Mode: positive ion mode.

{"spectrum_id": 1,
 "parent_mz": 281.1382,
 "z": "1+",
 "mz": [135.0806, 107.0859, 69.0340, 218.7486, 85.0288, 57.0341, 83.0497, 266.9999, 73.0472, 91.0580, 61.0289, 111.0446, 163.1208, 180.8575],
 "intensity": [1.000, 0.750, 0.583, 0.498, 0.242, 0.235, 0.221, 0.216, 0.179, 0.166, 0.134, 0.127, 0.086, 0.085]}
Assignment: Ion formula C15H21O5+; adduct and structure open. (p = 1.00). Eluted at 5.3 min.
Possible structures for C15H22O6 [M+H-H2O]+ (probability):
  Cc1ccc(C2OC(CO)C(O)C(C(O)CO)O2)cc1C: 0.18
  Cc1ccc(C2OCC(O)C(C(O)C(O)CO)O2)cc1C: 0.08
  none of these: 0.74

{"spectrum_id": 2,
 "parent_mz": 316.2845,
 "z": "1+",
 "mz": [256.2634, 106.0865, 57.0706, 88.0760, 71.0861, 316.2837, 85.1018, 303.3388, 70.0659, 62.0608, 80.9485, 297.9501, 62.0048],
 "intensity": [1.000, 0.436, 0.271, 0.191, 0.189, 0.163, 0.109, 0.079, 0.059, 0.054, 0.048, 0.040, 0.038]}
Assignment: Ion formula C18H38NO3+; adduct and structure open. (p = 1.00). Eluted at 5.3 min.

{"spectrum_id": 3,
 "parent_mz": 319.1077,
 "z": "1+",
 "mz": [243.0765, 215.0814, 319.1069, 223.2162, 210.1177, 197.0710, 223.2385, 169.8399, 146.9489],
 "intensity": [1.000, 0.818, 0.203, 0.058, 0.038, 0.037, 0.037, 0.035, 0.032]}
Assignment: Ion C19H15N2O3+, likely [M+H]+ of C19H14N2O3; structure open. (p = 0.98). Eluted at 5.3 min.
Possible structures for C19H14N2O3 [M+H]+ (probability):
  COc1ccc2[nH]c3c(C(=O)c4ccc(O)cc4)nccc3c2c1 (in silico): 0.06
  COc1cc2c([nH]c3ccccc32)c(C(=O)c2ccc(O)cc2)n1 (in silico): 0.05
  none of these: 0.89

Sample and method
Sample origin: Escherichia coli
Acquired on: Q Exactive HF
Preparation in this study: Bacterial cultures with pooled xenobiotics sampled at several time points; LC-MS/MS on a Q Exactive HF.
Method: Q Exactive HF
Time: time point 9
Title: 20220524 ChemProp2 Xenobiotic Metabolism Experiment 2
